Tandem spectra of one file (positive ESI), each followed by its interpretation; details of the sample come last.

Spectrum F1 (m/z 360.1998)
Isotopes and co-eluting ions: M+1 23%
{102.0909, 100%} "C5H12NO+", {123.1161, 23%} "C9H15+", {128.1072, 5%} "C7H14NO+", {103.0941, 5%}
-> Likely formula C17H29NO7 ([M+H]+, ion C17H30NO7+). (p = 0.91). RT = 250 s Energy setting: 26.
Candidates for C17H29NO7 [M+H]+, with the chance of each: CC1(C)CC(OC(=O)CC(CC(=O)O)C(=O)O)CC(C)(C)N1CCO (in silico) (0.13) | something else (0.87)

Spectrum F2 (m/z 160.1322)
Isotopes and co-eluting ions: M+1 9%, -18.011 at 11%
{160.1321, 100%} "C8H18NO2+ precursor", {102.0906, 31%} "C5H12NO+ (C3H6O lost)", {142.1217, 17%} "C8H16NO+ (H2O lost)", {142.0641, 13%}, {132.0777, 6%}, {101.0829, 6%}, {105.0678, 5%}, {119.0856, 5%}, {120.0642, 4%}, {101.0584, 4%} "C5H9O2+ (C3H9N lost)", {103.0394, 3%}, {134.0584, 3%}, {130.0640, 3%}, {114.1294, 3%}
-> Composition C8H18NO2+; not identified further. Possibly formed in the source. (p = 0.98). RT = 158 s Energy setting: 10.

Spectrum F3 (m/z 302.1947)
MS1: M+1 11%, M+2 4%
{102.0911, 100%} "C5H12NO+", {123.1156, 24%} "C9H15+", {302.1934, 12%} "C15H28NO5+ precursor", {103.0922, 5%}, {286.1074, 3%}
-> Likely formula C15H27NO5 ([M+H]+, ion C15H28NO5+). (p = 0.97). RT = 220 s Energy setting: 22.
Candidates for C15H27NO5 [M+H]+, with the chance of each: CC1(C)CC(OC(=O)CCC(=O)O)CC(C)(C)N1CCO (0.58) | CC1(C)CC(O)CC(C)(C)N1CCOC(=O)CCC(=O)O (0.05) | CCON1C(C)(C)CC(OC(=O)CCC(=O)O)CC1(C)C (0.04) | CC(O)N1C(C)(C)CC(OC(=O)CCC(=O)O)CC1(C)C (0.03) | something else (0.30)

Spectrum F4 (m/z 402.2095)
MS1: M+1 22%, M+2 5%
{202.1065, 100%} "C9H16NO4+", {145.0489, 63%} "C6H9O4+", {123.1164, 47%} "C9H15+", {102.0915, 34%} "C5H12NO+", {203.1095, 20%}, {101.0237, 10%} "C4H5O3+", {146.0495, 7%}, {258.1687, 3%}
-> Likely formula C19H31NO8 ([M+H]+, ion C19H32NO8+). Likely class: Carboxylic acids and derivatives. (p = 0.95). RT = 253 s Energy setting: 30.
Candidates for C19H31NO8 [M+H]+, with the chance of each: CC1(C)CC(OC(=O)CCC(=O)O)CC(C)(C)N1CCOC(=O)CCC(=O)O (in silico) (0.22) | something else (0.78)

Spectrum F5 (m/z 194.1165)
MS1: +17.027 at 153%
{194.1161, 100%} "C11H16NO2+ precursor", {135.0433, 83%} "C8H7O2+ (C3H9N lost)", {138.0649, 34%}, {107.0486, 18%} "C7H7O+ (C4H9NO lost)", {110.0703, 12%}, {136.0462, 8%}, {149.0575, 6%}, {105.0677, 5%}, {136.9941, 5%}, {116.9909, 5%}, {134.9695, 4%}, {107.0869, 4%}, {161.9965, 4%}, {146.0656, 3%}
-> Composition C11H16NO2+; not identified further. (p = 0.99). RT = 233 s Energy setting: 13.

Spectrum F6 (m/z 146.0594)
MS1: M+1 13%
{146.0585, 100%} "C9H8NO+ precursor", {118.0645, 63%} "C8H8N+ (CO lost)", {128.0475, 17%}, {100.0737, 15%}, {127.0230, 12%}, {117.0694, 10%}, {129.0334, 7%} "C9H5O+ (NH3 lost)", {120.0609, 7%}, {129.0532, 5%}, {113.0567, 5%}, {101.9990, 5%}, {142.9550, 4%}, {119.0844, 4%}, {130.0837, 4%}
-> Composition C9H8NO+; not identified further. Possibly formed in the source. (p = 0.96). RT = 99 s Energy setting: 9.

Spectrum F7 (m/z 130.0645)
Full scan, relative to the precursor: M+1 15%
{130.0644, 100%} "C9H8N+ precursor", {103.0545, 15%} "C8H7+ (HCN lost)", {117.0572, 7%} "C8H7N+•", {111.0770, 4%}, {104.0493, 4%} "C7H6N+ (C2H2 lost)", {127.0512, 2%}, {112.9678, 2%}, {112.0849, 1%}, {114.9456, 1%}, {114.0922, 1%}, {113.0789, 1%}, {128.0476, 1%}
-> Composition C9H8N+; not identified further. Possibly formed in the source. (p = 1.00). RT = 98 s Energy setting: 8.

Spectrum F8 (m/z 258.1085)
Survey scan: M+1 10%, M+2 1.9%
{104.1064, 100%} "C5H14NO+ choline", {124.9995, 22%} "C2H6O4P+", {184.0712, 16%}, {123.1168, 9%}, {258.1090, 8%} "C8H21NO6P+ precursor", {166.0610, 4%} "C5H13NO3P+ (C3H8O3 lost)"
-> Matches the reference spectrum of Glycero-3-phosphocholine. Formula C8H20NO6P, ion [M+H]+, structure C[N+](C)(C)CCOP(=O)([O-])OCC(O)CO. Class: Lipids and lipid-like molecules > Glycerophospholipids. RT = 122 s Energy setting: 18.

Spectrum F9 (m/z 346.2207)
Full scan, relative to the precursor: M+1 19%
{102.0908, 100%} "C5H12NO+", {123.1157, 22%} "C9H15+", {346.2209, 9%} "C17H32NO6+ precursor", {145.0490, 7%} "C6H9O4+", {128.1061, 6%} "C7H14NO+", {287.1156, 5%}, {101.0228, 4%}, {285.1212, 4%}
-> Likely formula C17H31NO6 ([M+H]+, ion C17H32NO6+). (p = 0.96). RT = 263 s Energy setting: 25.
Candidates for C17H31NO6 [M+H]+, with the chance of each: CC1(C)CC(OC(=O)CCC(=O)OCCO)CC(C)(C)N1CCO (in silico) (0.16) | CC1(C)CC(OCCOC(=O)CCC(=O)O)CC(C)(C)N1CCO (in silico) (0.05) | something else (0.79)

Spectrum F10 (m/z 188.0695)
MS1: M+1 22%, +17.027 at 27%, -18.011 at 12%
{146.0589, 100%} "C9H8NO+ (C2H2O lost)", {128.0698, 80%}, {188.0709, 66%} "C11H10NO2+ precursor", {130.0646, 49%} "C9H8N+ (C2H2O2 lost)", {142.0858, 43%}, {118.0641, 42%} "C8H8N+ (C3H2O2 lost)", {170.0599, 31%} "C11H8NO+ (H2O lost)", {144.0815, 29%}, {147.0610, 29%}, {142.0633, 24%} "C10H8N+ (CH2O2 lost)", {119.0670, 14%}, {129.9926, 12%}, {115.0541, 12%} "C9H7+ (C2H3NO2 lost)", {143.0720, 9%}
-> Composition C11H10NO2+; not identified further. (p = 1.00). RT = 96 s Energy setting: 13.

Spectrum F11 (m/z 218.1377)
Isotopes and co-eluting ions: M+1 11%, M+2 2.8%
{218.1377, 100%} "C10H20NO4+ precursor", {159.0643, 35%} "C7H11O4+ (C3H9N lost)", {118.0851, 25%} "C5H12NO2+", {158.0216, 18%}, {144.1017, 11%} "C7H14NO2+ (C3H6O2 lost)", {117.9901, 10%}, {111.0438, 8%} "C6H7O2+", {182.0847, 8%}, {200.1266, 8%} "C10H18NO3+ (H2O lost)", {155.0689, 7%} "C8H11O3+ (C2H9NO lost)", {116.1061, 7%} "C6H14NO+", {173.0758, 7%}, {141.0543, 6%} "C7H9O3+ (C3H11NO lost)", {159.0226, 5%}
-> Composition C10H20NO4+; not identified further. (p = 0.98). RT = 232 s Energy setting: 15.

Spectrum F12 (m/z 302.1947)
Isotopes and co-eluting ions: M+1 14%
{102.0909, 100%} "C5H12NO+", {123.1166, 21%} "C9H15+", {302.1944, 10%} "C15H28NO5+ precursor", {128.1057, 5%} "C7H14NO+"
-> Likely formula C15H27NO5 ([M+H]+, ion C15H28NO5+). (p = 0.98). RT = 175 s Energy setting: 22.
Candidates for C15H27NO5 [M+H]+, with the chance of each: CC1(C)CC(OC(=O)CCC(=O)O)CC(C)(C)N1CCO (0.58) | CC1(C)CC(O)CC(C)(C)N1CCOC(=O)CCC(=O)O (0.05) | CCON1C(C)(C)CC(OC(=O)CCC(=O)O)CC1(C)C (0.04) | CC(O)N1C(C)(C)CC(OC(=O)CCC(=O)O)CC1(C)C (0.03) | something else (0.30)

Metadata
Species: Homo sapiens
MS platform: Agilent 6550 QTOF
Method: RPLC positive mode
Clinical group: unexplained infertility
Material: follicular fluid
Run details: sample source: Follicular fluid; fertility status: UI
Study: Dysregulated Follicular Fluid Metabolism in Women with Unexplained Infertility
